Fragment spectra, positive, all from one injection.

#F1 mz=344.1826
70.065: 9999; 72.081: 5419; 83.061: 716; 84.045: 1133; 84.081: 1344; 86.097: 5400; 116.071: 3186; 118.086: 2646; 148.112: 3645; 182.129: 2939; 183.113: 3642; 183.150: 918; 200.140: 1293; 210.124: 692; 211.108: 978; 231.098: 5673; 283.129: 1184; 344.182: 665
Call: Ion C15H26N3O6+, likely [M+H]+ of C15H25N3O6; structure open. Class: Polypeptides. Estimated probability 0.94. RT = 0.7 min.
Structure candidates for C15H25N3O6 [M+H]+, most likely first: 0.49 Ile-Asp-Pro, CCC(C)C(N)C(=O)NC(CC(=O)O)C(=O)N1CCCC1C(=O)O; 0.11 Leu-Asp-Pro, CC(C)CC(N)C(=O)NC(CC(=O)O)C(=O)N1CCCC1C(=O)O; 0.40 something else
Peak formulas, by exact mass: 70.065 = C4H8N+; 72.081 = C4H10N+; 83.061 = C4H7N2+; 84.045 = C4H6NO+; 84.081 = C5H10N+; 86.097 = C5H12N+; 116.071 = C5H10NO2+; 118.086 = C5H12NO2+; 148.112 = C10H14N+; 182.129 = C9H16N3O+; 183.113 = C9H15N2O2+; 183.150 = C10H19N2O+; 200.140 = C9H18N3O2+; 210.124 = C10H16N3O2+; 211.108 = C10H15N2O3+; 231.098 = C9H15N2O5+; 283.129 = C13H19N2O5+ (loss of C2H7NO); 344.182 = C15H26N3O6+ precursor

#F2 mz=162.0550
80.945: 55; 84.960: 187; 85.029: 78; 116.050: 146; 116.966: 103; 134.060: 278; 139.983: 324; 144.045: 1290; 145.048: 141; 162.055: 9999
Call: Ion C9H8NO2+, likely [M+H]+ of C9H7NO2; structure open. Estimated probability 0.99. RT = 0.7 min.
Peak formulas, by exact mass: 85.029 = C4H5O2+ (loss of C5H3N); 116.050 = C8H6N+ (loss of CH2O2); 134.060 = C8H8NO+ (loss of CO); 144.045 = C9H6NO+ (loss of H2O); 162.055 = C9H8NO2+ precursor

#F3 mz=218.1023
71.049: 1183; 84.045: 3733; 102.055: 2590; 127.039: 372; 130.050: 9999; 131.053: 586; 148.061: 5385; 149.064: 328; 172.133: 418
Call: Ion C9H16NO5+, likely [M+H]+ of C9H15NO5; structure open. Class: Carboxylic acids and derivatives. Estimated probability 0.99. RT = 0.8 min.
Structure candidates for C9H15NO5 [M+H]+, most likely first: 0.44 2-(butanoylamino)pentanedioic acid, CCCC(=O)NC(CCC(=O)O)C(=O)O; 0.56 something else
Peak formulas, by exact mass: 71.049 = C4H7O+; 84.045 = C4H6NO+; 102.055 = C4H8NO2+; 130.050 = C5H8NO3+ (loss of C4H8O2); 148.061 = C5H10NO4+ (loss of C4H6O)

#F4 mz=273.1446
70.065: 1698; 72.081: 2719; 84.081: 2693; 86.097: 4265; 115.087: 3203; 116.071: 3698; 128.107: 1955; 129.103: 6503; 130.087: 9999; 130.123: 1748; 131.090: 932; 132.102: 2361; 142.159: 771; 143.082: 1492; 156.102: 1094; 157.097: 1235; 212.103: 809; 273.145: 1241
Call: Ion C12H21N2O5+, likely [M+H]+ of C12H20N2O5; structure open. Class: Carboxylic acids and derivatives. Estimated probability 0.93. RT = 0.8 min.
Peak formulas, by exact mass: 70.065 = C4H8N+; 72.081 = C4H10N+; 84.081 = C5H10N+; 86.097 = C5H12N+; 115.087 = C5H11N2O+; 116.071 = C5H10NO2+; 128.107 = C7H14NO+; 129.103 = C6H13N2O+; 130.087 = C6H12NO2+; 130.123 = C7H16NO+; 132.102 = C6H14NO2+; 142.159 = C9H20N+; 143.082 = C6H11N2O2+; 156.102 = C8H14NO2+; 157.097 = C7H13N2O2+; 273.145 = C12H21N2O5+ precursor

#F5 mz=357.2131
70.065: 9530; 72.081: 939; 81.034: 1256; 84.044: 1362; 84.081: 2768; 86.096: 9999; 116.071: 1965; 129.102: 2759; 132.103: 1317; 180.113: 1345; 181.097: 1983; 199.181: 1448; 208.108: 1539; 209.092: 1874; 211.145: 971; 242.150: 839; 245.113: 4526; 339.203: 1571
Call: Ion C16H29N4O5+, likely [M+H]+ of C16H28N4O5; structure open. Estimated probability 0.98. RT = 0.8 min.
Peak formulas, by exact mass: 70.065 = C4H8N+; 72.081 = C4H10N+; 81.034 = C5H5O+; 84.044 = C4H6NO+; 84.081 = C5H10N+; 86.096 = C5H12N+; 116.071 = C5H10NO2+; 129.102 = C6H13N2O+; 132.103 = C6H14NO2+; 180.113 = C9H14N3O+; 181.097 = C9H13N2O2+; 199.181 = C11H23N2O+; 208.108 = C10H14N3O2+; 209.092 = C10H13N2O3+; 211.145 = C11H19N2O2+; 242.150 = C11H20N3O3+; 245.113 = C10H17N2O5+; 339.203 = C16H27N4O4+ (loss of H2O)

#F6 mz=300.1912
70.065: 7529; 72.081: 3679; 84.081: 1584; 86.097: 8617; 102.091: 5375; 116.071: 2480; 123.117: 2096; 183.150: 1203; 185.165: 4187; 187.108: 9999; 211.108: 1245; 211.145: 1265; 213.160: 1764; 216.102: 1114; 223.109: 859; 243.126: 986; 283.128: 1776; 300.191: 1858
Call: Ion C14H26N3O4+, likely [M+H]+ of C14H25N3O4; structure open. Estimated probability 0.97. RT = 0.8 min.
Structure candidates for C14H25N3O4 [M+H]+, most likely first: 0.17 Ile-Pro-Ala, CCC(C)C(N)C(=O)N1CCCC1C(=O)NC(C)C(=O)O; 0.03 Leu-Pro-Ala, CC(C)CC(N)C(=O)N1CCCC1C(=O)NC(C)C(=O)O; 0.80 something else
Peak formulas, by exact mass: 70.065 = C4H8N+; 72.081 = C4H10N+; 84.081 = C5H10N+; 86.097 = C5H12N+; 102.091 = C5H12NO+; 116.071 = C5H10NO2+; 123.117 = C9H15+; 183.150 = C10H19N2O+; 185.165 = C10H21N2O+; 187.108 = C8H15N2O3+; 211.108 = C10H15N2O3+ (loss of C4H11NO); 211.145 = C11H19N2O2+ (loss of C3H7NO2); 213.160 = C11H21N2O2+ (loss of C3H5NO2); 223.109 = C11H15N2O3+ (loss of C3H11NO); 300.191 = C14H26N3O4+ precursor

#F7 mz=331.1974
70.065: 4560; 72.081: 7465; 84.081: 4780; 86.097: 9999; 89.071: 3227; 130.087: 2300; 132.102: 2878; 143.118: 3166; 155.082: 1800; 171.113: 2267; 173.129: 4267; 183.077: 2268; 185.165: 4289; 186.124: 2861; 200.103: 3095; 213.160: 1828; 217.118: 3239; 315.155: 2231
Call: Ion formula probably C14H27N4O5+. Estimated probability 0.80. RT = 0.9 min.
Structure candidates for C14H26N4O5 [M+H]+, most likely first: 0.20 Ala-Gln-Ile, CCC(C)C(NC(=O)C(CCC(N)=O)NC(=O)C(C)N)C(=O)O; 0.05 CCC(C)C(NC(=O)C(C)NC(=O)C(C)NC(=O)CN)C(=O)O (in silico); 0.05 Gln-Ala-Ile, CCC(C)C(NC(=O)C(C)NC(=O)C(N)CCC(N)=O)C(=O)O; 0.70 something else
Peak formulas, by exact mass: 70.065 = C4H8N+; 72.081 = C4H10N+; 84.081 = C5H10N+; 86.097 = C5H12N+; 89.071 = C3H9N2O+; 130.087 = C6H12NO2+; 132.102 = C6H14NO2+; 143.118 = C7H15N2O+; 155.082 = C7H11N2O2+; 171.113 = C8H15N2O2+; 173.129 = C8H17N2O2+; 183.077 = C8H11N2O3+; 185.165 = C10H21N2O+; 186.124 = C8H16N3O2+; 200.103 = C8H14N3O3+; 213.160 = C11H21N2O2+; 217.118 = C9H17N2O4+

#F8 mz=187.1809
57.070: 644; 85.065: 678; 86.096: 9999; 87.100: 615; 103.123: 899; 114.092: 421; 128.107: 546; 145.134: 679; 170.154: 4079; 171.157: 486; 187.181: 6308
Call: Ion C10H23N2O+, likely [M+H]+ of C10H22N2O; structure open. Estimated probability 0.99. RT = 0.9 min.
Structure candidates for C10H22N2O [M+H]+, most likely first: 0.06 C5:0 Cadaverine, CCCCC(=O)NCCCCCN (in silico); 0.05 N-(5-aminopentyl)-3-methylbutanamide, CC(C)CC(=O)NCCCCCN (in silico); 0.89 something else
Peak formulas, by exact mass: 57.070 = C4H9+; 85.065 = C5H9O+; 86.096 = C5H12N+; 103.123 = C5H15N2+ (loss of C5H8O); 114.092 = C6H12NO+ (loss of C4H11N); 128.107 = C7H14NO+ (loss of C3H9N); 145.134 = C7H17N2O+ (loss of C3H6); 170.154 = C10H20NO+ (loss of NH3); 187.181 = C10H23N2O+ precursor

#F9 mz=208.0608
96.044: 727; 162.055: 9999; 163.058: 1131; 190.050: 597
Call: Ion C10H10NO4+, likely [M+H]+ of C10H9NO4; structure open. Estimated probability 0.96. RT = 0.9 min.
Structure candidates for C10H9NO4 [M+H]+, most likely first: 0.08 2-(6-hydroxy-2-oxo-1,3-dihydroindol-3-yl)acetic acid, O=C(O)CC1C(=O)Nc2cc(O)ccc21; 0.07 2-(7-hydroxy-2-oxo-1,3-dihydroindol-3-yl)acetic acid, O=C(O)CC1C(=O)Nc2c(O)cccc21; 0.05 2-(5-hydroxy-2-oxo-1,3-dihydroindol-3-yl)acetic acid, O=C(O)CC1C(=O)Nc2ccc(O)cc21 (in silico); 0.80 something else
Peak formulas, by exact mass: 96.044 = C5H6NO+; 162.055 = C9H8NO2+ (loss of CH2O2); 190.050 = C10H8NO3+ (loss of H2O)

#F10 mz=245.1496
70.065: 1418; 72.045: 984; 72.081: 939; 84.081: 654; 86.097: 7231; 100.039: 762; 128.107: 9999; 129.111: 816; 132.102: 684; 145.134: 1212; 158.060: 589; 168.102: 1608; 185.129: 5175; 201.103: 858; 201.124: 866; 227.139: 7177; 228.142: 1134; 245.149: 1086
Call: Ion C11H21N2O4+, likely [M+H]+ of C11H20N2O4; structure open. Class: Fatty Acyls. Estimated probability 0.97. RT = 0.9 min.
Structure candidates for C11H20N2O4 [M+H]+, most likely first: 0.22 CC(=O)NCCCCCNC(=O)CCC(=O)O (in silico); 0.78 something else
Peak formulas, by exact mass: 70.065 = C4H8N+; 72.045 = C3H6NO+; 72.081 = C4H10N+; 84.081 = C5H10N+; 86.097 = C5H12N+; 100.039 = C4H6NO2+; 128.107 = C7H14NO+; 132.102 = C6H14NO2+; 145.134 = C7H17N2O+; 168.102 = C9H14NO2+ (loss of C2H7NO2); 185.129 = C9H17N2O2+ (loss of C2H4O2); 201.124 = C9H17N2O3+ (loss of C2H4O); 227.139 = C11H19N2O3+ (loss of H2O); 245.149 = C11H21N2O4+ precursor

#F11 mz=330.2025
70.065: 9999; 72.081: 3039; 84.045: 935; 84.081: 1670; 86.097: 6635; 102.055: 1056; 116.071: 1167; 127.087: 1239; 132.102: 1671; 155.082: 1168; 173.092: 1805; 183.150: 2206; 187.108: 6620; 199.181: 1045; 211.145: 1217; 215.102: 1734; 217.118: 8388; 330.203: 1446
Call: Ion C15H28N3O5+, likely [M+H]+ of C15H27N3O5; structure open. Estimated probability 0.95. RT = 1.0 min.
Structure candidates for C15H27N3O5 [M+H]+, most likely first: 0.09 Ile-Pro-Thr, CCC(C)C(N)C(=O)N1CCCC1C(=O)NC(C(=O)O)C(C)O; 0.06 Leu-Pro-Thr, CC(C)CC(N)C(=O)N1CCCC1C(=O)NC(C(=O)O)C(C)O; 0.85 something else
Peak formulas, by exact mass: 70.065 = C4H8N+; 72.081 = C4H10N+; 84.045 = C4H6NO+; 84.081 = C5H10N+; 86.097 = C5H12N+; 102.055 = C4H8NO2+; 116.071 = C5H10NO2+; 127.087 = C6H11N2O+; 132.102 = C6H14NO2+; 155.082 = C7H11N2O2+; 173.092 = C7H13N2O3+; 183.150 = C10H19N2O+; 187.108 = C8H15N2O3+; 199.181 = C11H23N2O+; 211.145 = C11H19N2O2+; 215.102 = C9H15N2O4+; 217.118 = C9H17N2O4+; 330.203 = C15H28N3O5+ precursor

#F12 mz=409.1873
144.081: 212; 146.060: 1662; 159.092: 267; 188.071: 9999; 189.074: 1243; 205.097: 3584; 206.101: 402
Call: Ion formula C22H25N4O4+; adduct and structure open. Class: Indoles and derivatives. Estimated probability 0.99. RT = 1.0 min.
Structure candidates for C11H12N2O2 [2M+H]+, most likely first: 0.30 Tryptophan, NC(Cc1c[nH]c2ccccc12)C(=O)O; 0.70 something else
Peak formulas, by exact mass: 146.060 = C9H8NO+; 188.071 = C11H10NO2+; 205.097 = C11H13N2O2+

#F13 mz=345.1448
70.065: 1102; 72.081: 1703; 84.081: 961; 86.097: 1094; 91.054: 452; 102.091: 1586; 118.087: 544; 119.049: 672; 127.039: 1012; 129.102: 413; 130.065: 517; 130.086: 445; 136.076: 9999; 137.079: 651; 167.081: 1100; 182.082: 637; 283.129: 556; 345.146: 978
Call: [M+H]+ of C18H20N2O5. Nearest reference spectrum Tyr-Tyr, NC(Cc1ccc(O)cc1)C(=O)NC(Cc1ccc(O)cc1)C(=O)O; the fit is partial, so an isomer is as likely. Compound class: Organic acids and derivatives / Carboxylic acids and derivatives. RT = 1.1 min.
Peak formulas, by exact mass: 84.081 = C5H10N+; 86.097 = C5H12N+; 91.054 = C7H7+; 102.091 = C5H12NO+; 118.087 = C5H12NO2+; 119.049 = C8H7O+; 129.102 = C6H13N2O+; 130.065 = C9H8N+; 136.076 = C8H10NO+; 182.082 = C9H12NO3+; 345.146 = C18H21N2O5+ precursor

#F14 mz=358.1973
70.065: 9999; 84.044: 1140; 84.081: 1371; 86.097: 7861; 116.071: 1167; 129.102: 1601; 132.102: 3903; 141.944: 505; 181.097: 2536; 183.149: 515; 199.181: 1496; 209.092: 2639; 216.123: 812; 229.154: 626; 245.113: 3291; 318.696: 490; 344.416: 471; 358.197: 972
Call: Ion C16H28N3O6+, likely [M+H]+ of C16H27N3O6; structure open. Estimated probability 0.96. RT = 1.1 min.
Structure candidates for C16H27N3O6 [M+H]+, most likely first: 0.15 Glu-Pro-Ile, CCC(C)C(NC(=O)C1CCCN1C(=O)C(N)CCC(=O)O)C(=O)O; 0.08 Glu-Pro-Leu, CC(C)CC(NC(=O)C1CCCN1C(=O)C(N)CCC(=O)O)C(=O)O; 0.06 Glu-Ile-Pro, CCC(C)C(NC(=O)C(N)CCC(=O)O)C(=O)N1CCCC1C(=O)O; 0.71 something else
Peak formulas, by exact mass: 70.065 = C4H8N+; 84.044 = C4H6NO+; 84.081 = C5H10N+; 86.097 = C5H12N+; 116.071 = C5H10NO2+; 129.102 = C6H13N2O+; 132.102 = C6H14NO2+; 181.097 = C9H13N2O2+; 183.149 = C10H19N2O+; 199.181 = C11H23N2O+; 209.092 = C10H13N2O3+; 216.123 = C10H18NO4+; 245.113 = C10H17N2O5+; 358.197 = C16H28N3O6+ precursor

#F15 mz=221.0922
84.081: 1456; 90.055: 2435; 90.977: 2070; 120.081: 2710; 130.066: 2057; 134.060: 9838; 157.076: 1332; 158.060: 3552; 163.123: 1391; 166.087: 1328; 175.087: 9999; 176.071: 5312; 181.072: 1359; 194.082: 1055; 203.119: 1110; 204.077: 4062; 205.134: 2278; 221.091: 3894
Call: Ion C11H13N2O3+, likely [M+H]+ of C11H12N2O3; structure open. Estimated probability 0.94. RT = 1.1 min.
Structure candidates for C11H12N2O3 [M+H]+, most likely first: 0.40 Oxindolylalanine, NC(CC1C(=O)Nc2ccccc21)C(=O)O; 0.06 O=C(O)C1CC2c3ccccc3NOC2N1; 0.03 2-amino-3-(3-hydroxyindol-1-yl)propanoic acid, NC(Cn1cc(O)c2ccccc21)C(=O)O; 0.51 something else
Peak formulas, by exact mass: 84.081 = C5H10N+; 90.055 = C3H8NO2+; 120.081 = C8H10N+; 130.066 = C9H8N+ (loss of C2H5NO3); 134.060 = C8H8NO+ (loss of C3H5NO2); 157.076 = C10H9N2+ (loss of CH2O2 + H2O); 158.060 = C10H8NO+ (loss of CH5NO2); 166.087 = C9H12NO2+ (loss of C2HNO); 175.087 = C10H11N2O+ (loss of CH2O2); 176.071 = C10H10NO2+ (loss of CH3NO); 194.082 = C10H12NO3+ (loss of HCN); 221.091 = C11H13N2O3+ precursor

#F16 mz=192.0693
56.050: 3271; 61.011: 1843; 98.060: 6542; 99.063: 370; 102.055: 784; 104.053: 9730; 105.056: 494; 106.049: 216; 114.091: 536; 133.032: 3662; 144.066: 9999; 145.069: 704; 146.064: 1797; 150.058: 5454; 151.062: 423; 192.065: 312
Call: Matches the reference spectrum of N-acetyl-dl-methionine. Formula C7H13NO3S, ion [M+H]+, structure CSCCC(N=C(C)O)C(=O)O. Alternative with the same formula: CCCC(=O)NC(CS)C(=O)O. (Organic acids and derivatives / Carboxylic acids and derivatives). RT = 1.1 min.
Peak formulas, by exact mass: 56.050 = C3H6N+; 61.011 = C2H5S+; 98.060 = C5H8NO+ (loss of C2H6O2S); 102.055 = C4H8NO2+ (loss of C3H6OS); 104.053 = C4H10NS+ (loss of C3H4O3); 133.032 = C5H9O2S+ (loss of C2H5NO); 144.066 = C6H10NO3+ (loss of CH4S); 146.064 = C6H12NOS+ (loss of CH2O2); 150.058 = C5H12NO2S+ (loss of C2H2O)

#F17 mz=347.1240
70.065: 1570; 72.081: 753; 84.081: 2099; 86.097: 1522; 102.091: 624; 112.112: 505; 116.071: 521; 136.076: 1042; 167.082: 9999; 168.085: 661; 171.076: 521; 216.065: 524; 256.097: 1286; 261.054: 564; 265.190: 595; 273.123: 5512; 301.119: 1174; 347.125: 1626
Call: Ion C17H19N2O6+, likely [M+H]+ of C17H18N2O6; structure open. Estimated probability 0.89. RT = 1.1 min.
Peak formulas, by exact mass: 70.065 = C4H8N+; 72.081 = C4H10N+; 84.081 = C5H10N+; 86.097 = C5H12N+; 102.091 = C5H12NO+; 112.112 = C7H14N+; 116.071 = C5H10NO2+; 136.076 = C8H10NO+; 167.082 = C8H11N2O2+; 171.076 = C7H11N2O3+; 216.065 = C12H10NO3+; 256.097 = C15H14NO3+ (loss of C2H5NO3); 273.123 = C15H17N2O3+ (loss of C2H2O3); 301.119 = C16H17N2O4+ (loss of CH2O2); 347.125 = C17H19N2O6+ precursor

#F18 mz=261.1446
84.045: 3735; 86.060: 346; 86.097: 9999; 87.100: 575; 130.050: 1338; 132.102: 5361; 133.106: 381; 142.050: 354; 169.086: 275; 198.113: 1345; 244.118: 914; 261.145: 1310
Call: gamma-Glutamylleucine, C11H20N2O5, [M+H]+, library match (level 2). SMILES CC(C)CC(NC(=O)CCC(N)C(=O)O)C(=O)O No standard was run, so an isomer is possible. Belongs to Organic acids and derivatives > Carboxylic acids and derivatives. RT = 1.1 min.
Peak formulas, by exact mass: 84.045 = C4H6NO+; 86.060 = C4H8NO+; 86.097 = C5H12N+; 130.050 = C5H8NO3+; 132.102 = C6H14NO2+; 142.050 = C6H8NO3+; 169.086 = C9H13O3+ (loss of C2H8N2O2); 198.113 = C10H16NO3+ (loss of CH5NO2); 244.118 = C11H18NO5+ (loss of NH3); 261.145 = C11H21N2O5+ precursor

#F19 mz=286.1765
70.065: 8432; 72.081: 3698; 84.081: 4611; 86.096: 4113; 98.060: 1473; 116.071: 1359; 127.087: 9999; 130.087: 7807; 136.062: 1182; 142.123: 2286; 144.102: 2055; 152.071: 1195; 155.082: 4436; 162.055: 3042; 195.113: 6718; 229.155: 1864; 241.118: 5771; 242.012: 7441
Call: Ion C13H24N3O4+, likely [M+H]+ of C13H23N3O4; structure open. Estimated probability 0.92. RT = 1.3 min.
Peak formulas, by exact mass: 70.065 = C4H8N+; 72.081 = C4H10N+; 84.081 = C5H10N+; 86.096 = C5H12N+; 98.060 = C5H8NO+; 116.071 = C5H10NO2+; 127.087 = C6H11N2O+; 130.087 = C6H12NO2+; 142.123 = C8H16NO+; 144.102 = C7H14NO2+; 152.071 = C8H10NO2+; 155.082 = C7H11N2O2+; 195.113 = C10H15N2O2+ (loss of C3H9NO2); 229.155 = C11H21N2O3+ (loss of C2H3NO); 241.118 = C11H17N2O4+ (loss of C2H7N)

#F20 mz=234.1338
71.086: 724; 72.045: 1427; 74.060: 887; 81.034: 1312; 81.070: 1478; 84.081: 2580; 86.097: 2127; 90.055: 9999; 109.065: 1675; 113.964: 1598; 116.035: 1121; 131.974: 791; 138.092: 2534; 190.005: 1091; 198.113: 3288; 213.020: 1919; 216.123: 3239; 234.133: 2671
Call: Ion C10H20NO5+, likely [M+H]+ of C10H19NO5; structure open. Estimated probability 0.99. RT = 1.3 min.
Structure candidates for C10H19NO5 [M+H]+, most likely first: 0.45 CC(O)C(C)(C)C(O)C(=O)NCCC(=O)O; 0.06 CC(C)(CCO)C(O)C(=O)NCCC(=O)O; 0.49 something else
Peak formulas, by exact mass: 71.086 = C5H11+; 72.045 = C3H6NO+; 74.060 = C3H8NO+; 81.034 = C5H5O+; 81.070 = C6H9+; 84.081 = C5H10N+; 86.097 = C5H12N+; 90.055 = C3H8NO2+; 109.065 = C7H9O+; 116.035 = C4H6NO3+; 138.092 = C8H12NO+ (loss of C2H8O4); 198.113 = C10H16NO3+ (loss of 2 H2O); 216.123 = C10H18NO4+ (loss of H2O); 234.133 = C10H20NO5+ precursor

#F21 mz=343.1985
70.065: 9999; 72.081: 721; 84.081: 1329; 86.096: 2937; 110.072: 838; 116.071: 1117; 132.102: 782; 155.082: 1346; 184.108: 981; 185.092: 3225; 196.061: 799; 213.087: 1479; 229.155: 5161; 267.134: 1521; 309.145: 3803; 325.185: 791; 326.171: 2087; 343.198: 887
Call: Ion C15H27N4O5+, likely [M+H]+ of C15H26N4O5; structure open. Estimated probability 0.96. RT = 1.3 min.
Peak formulas, by exact mass: 70.065 = C4H8N+; 72.081 = C4H10N+; 84.081 = C5H10N+; 86.096 = C5H12N+; 110.072 = C5H8N3+; 116.071 = C5H10NO2+; 132.102 = C6H14NO2+; 155.082 = C7H11N2O2+; 184.108 = C8H14N3O2+; 185.092 = C8H13N2O3+; 196.061 = C9H10NO4+; 213.087 = C9H13N2O4+; 229.155 = C11H21N2O3+; 267.134 = C13H19N2O4+ (loss of C2H8N2O); 326.171 = C15H24N3O5+ (loss of NH3); 343.198 = C15H27N4O5+ precursor

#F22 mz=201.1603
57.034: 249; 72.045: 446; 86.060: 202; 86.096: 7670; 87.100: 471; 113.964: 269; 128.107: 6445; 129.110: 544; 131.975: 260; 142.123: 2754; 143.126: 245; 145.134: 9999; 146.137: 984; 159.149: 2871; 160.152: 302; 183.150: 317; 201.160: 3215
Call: Level 2: C10H20N2O2 | [M+H]+ | CCC(=O)NCCCCCNC(C)=O. RT = 1.3 min.
Peak formulas, by exact mass: 57.034 = C3H5O+; 72.045 = C3H6NO+; 86.060 = C4H8NO+; 86.096 = C5H12N+; 128.107 = C7H14NO+ (loss of C3H7NO); 142.123 = C8H16NO+ (piece *CCCCCNC(=O)CC); 145.134 = C7H17N2O+ (piece *NCCCCCNC(C)=O); 159.149 = C8H19N2O+ (loss of C2H2O); 183.150 = C10H19N2O+ (loss of H2O); 201.160 = C10H21N2O2+ precursor

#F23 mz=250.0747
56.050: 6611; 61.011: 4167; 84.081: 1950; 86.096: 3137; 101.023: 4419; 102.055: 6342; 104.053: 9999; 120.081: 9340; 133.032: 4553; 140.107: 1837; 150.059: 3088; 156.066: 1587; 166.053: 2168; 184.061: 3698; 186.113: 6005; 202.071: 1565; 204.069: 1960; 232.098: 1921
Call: Ion C9H16NO5S+, likely [M+H]+ of C9H15NO5S; structure open. Class: Carboxylic acids and derivatives. Estimated probability 0.98. RT = 1.4 min.
Structure candidates for C9H15NO5S [M+H]+, most likely first: 0.45 N-succinyl methionine, CSCCC(NC(=O)CCC(=O)O)C(=O)O; 0.55 something else
Peak formulas, by exact mass: 56.050 = C3H6N+; 61.011 = C2H5S+; 84.081 = C5H10N+; 86.096 = C5H12N+; 101.023 = C4H5O3+; 102.055 = C4H8NO2+; 104.053 = C4H10NS+; 120.081 = C8H10N+; 133.032 = C5H9O2S+; 140.107 = C8H14NO+; 150.059 = C5H12NO2S+; 156.066 = C7H10NO3+ (loss of C2H6O2S); 166.053 = C5H12NO3S+ (loss of C4H4O2); 184.061 = C8H10NO4+ (loss of CH6OS); 186.113 = C9H16NO3+ (loss of O2S); 202.071 = C8H12NO5+ (loss of CH4S); 204.069 = C8H14NO3S+ (loss of CH2O2)

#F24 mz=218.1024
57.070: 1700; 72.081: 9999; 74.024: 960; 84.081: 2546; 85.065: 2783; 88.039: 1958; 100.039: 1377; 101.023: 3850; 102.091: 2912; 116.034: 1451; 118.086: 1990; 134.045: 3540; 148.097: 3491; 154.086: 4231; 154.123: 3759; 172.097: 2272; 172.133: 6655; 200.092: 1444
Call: Ion C9H16NO5+, likely [M+H]+ of C9H15NO5; structure open. Class: Carboxylic acids and derivatives. Estimated probability 1.00. RT = 1.4 min.
Structure candidates for C9H15NO5 [M+H]+, most likely first: 0.30 2-(3-carboxypropanoylamino)-3-methylbutanoic acid, CC(C)C(NC(=O)CCC(=O)O)C(=O)O; 0.08 N-(3-carboxypropanoyl)-norvaline, CCCC(NC(=O)CCC(=O)O)C(=O)O; 0.62 something else
Peak formulas, by exact mass: 57.070 = C4H9+; 72.081 = C4H10N+; 74.024 = C2H4NO2+; 84.081 = C5H10N+; 85.065 = C5H9O+; 88.039 = C3H6NO2+; 100.039 = C4H6NO2+; 101.023 = C4H5O3+; 102.091 = C5H12NO+; 116.034 = C4H6NO3+; 118.086 = C5H12NO2+; 134.045 = C4H8NO4+ (loss of C5H8O); 148.097 = C6H14NO3+ (loss of C3H2O2); 154.086 = C8H12NO2+ (loss of CH2O2 + H2O); 172.097 = C8H14NO3+ (loss of CH2O2); 200.092 = C9H14NO4+ (loss of H2O)

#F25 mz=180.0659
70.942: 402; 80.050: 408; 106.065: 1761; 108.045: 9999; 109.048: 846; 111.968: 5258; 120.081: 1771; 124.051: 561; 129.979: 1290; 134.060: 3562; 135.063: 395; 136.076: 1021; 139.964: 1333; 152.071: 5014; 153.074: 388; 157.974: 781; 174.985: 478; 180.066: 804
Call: Ion formula C9H10NO3+; adduct and structure open. Estimated probability 0.98. RT = 1.4 min.
Structure candidates, most likely first: 0.09 2-[2-formyl-5-(hydroxymethyl)pyrrol-1-yl]propanoic acid, CC(C(=O)O)n1c(C=O)ccc1CO as [M+H-H2O]+ (in silico); 0.08 CC1C(=O)OCc2ccc(C=O)n21 as [M+H]+; 0.83 something else
Peak formulas, by exact mass: 80.050 = C5H6N+; 106.065 = C7H8N+ (loss of C2H2O3); 108.045 = C6H6NO+ (loss of C3H4O2); 134.060 = C8H8NO+ (loss of CH2O2); 136.076 = C8H10NO+ (loss of CO2); 152.071 = C8H10NO2+ (loss of CO); 180.066 = C9H10NO3+ precursor

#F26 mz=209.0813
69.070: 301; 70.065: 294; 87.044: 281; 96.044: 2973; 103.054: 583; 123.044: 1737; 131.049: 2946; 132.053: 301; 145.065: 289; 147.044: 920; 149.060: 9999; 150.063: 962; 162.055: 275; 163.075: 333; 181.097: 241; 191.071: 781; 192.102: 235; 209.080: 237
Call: Ion formula C11H13O4+; adduct and structure open. Estimated probability 1.00. RT = 1.6 min.
Peak formulas, by exact mass: 103.054 = C8H7+; 123.044 = C7H7O2+ (loss of C4H6O2); 131.049 = C9H7O+ (loss of C2H6O3); 147.044 = C9H7O2+ (loss of C2H6O2); 149.060 = C9H9O2+ (loss of C2H4O2); 191.071 = C11H11O3+ (loss of H2O); 209.080 = C11H13O4+ precursor

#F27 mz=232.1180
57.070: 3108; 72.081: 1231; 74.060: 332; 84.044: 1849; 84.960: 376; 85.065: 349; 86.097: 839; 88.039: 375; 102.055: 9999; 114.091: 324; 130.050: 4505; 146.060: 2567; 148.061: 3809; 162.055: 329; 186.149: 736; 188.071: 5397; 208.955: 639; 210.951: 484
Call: Ion C10H18NO5+, likely [M+H]+ of C10H17NO5; structure open. Class: Carboxylic acids and derivatives. Estimated probability 0.99. RT = 1.6 min.
Structure candidates for C10H17NO5 [M+H]+, most likely first: 0.15 CC(C)CC(=O)NC(CCC(=O)O)C(=O)O; 0.04 2-(2-methylbutanoylamino)pentanedioic acid, CCC(C)C(=O)NC(CCC(=O)O)C(=O)O; 0.81 something else
Peak formulas, by exact mass: 57.070 = C4H9+; 72.081 = C4H10N+; 84.044 = C4H6NO+; 86.097 = C5H12N+; 102.055 = C4H8NO2+; 130.050 = C5H8NO3+; 146.060 = C9H8NO+ (loss of CH10O4); 148.061 = C5H10NO4+ (loss of C5H8O)

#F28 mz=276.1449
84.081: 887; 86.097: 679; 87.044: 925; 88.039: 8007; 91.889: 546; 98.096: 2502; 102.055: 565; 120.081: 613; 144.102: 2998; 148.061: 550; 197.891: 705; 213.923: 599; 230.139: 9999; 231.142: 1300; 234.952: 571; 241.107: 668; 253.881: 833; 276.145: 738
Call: Ion C12H22NO6+, likely [M+H]+ of C12H21NO6; structure open. Class: Carboxylic acids and derivatives. Estimated probability 0.96. RT = 1.7 min.
Peak formulas, by exact mass: 84.081 = C5H10N+; 86.097 = C5H12N+; 87.044 = C4H7O2+; 88.039 = C3H6NO2+; 98.096 = C6H12N+; 102.055 = C4H8NO2+; 120.081 = C8H10N+; 144.102 = C7H14NO2+; 148.061 = C5H10NO4+; 230.139 = C11H20NO4+ (loss of CH2O2); 241.107 = C12H17O5+ (loss of H2O + NH3); 276.145 = C12H22NO6+ precursor

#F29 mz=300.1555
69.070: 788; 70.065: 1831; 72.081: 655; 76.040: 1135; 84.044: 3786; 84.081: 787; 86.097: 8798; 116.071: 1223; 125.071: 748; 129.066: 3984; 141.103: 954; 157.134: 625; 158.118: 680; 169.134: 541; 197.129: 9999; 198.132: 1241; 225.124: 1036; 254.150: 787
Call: Ion C13H22N3O5+, likely [M+H]+ of C13H21N3O5; structure open. Estimated probability 0.78. RT = 1.7 min.
Peak formulas, by exact mass: 69.070 = C5H9+; 70.065 = C4H8N+; 72.081 = C4H10N+; 76.040 = C2H6NO2+; 84.044 = C4H6NO+; 84.081 = C5H10N+; 86.097 = C5H12N+; 116.071 = C5H10NO2+; 125.071 = C6H9N2O+; 129.066 = C5H9N2O2+; 141.103 = C7H13N2O+; 157.134 = C8H17N2O+; 158.118 = C8H16NO2+; 169.134 = C9H17N2O+; 197.129 = C10H17N2O2+; 225.124 = C11H17N2O3+ (loss of C2H5NO2); 254.150 = C12H20N3O3+ (loss of CH2O2)
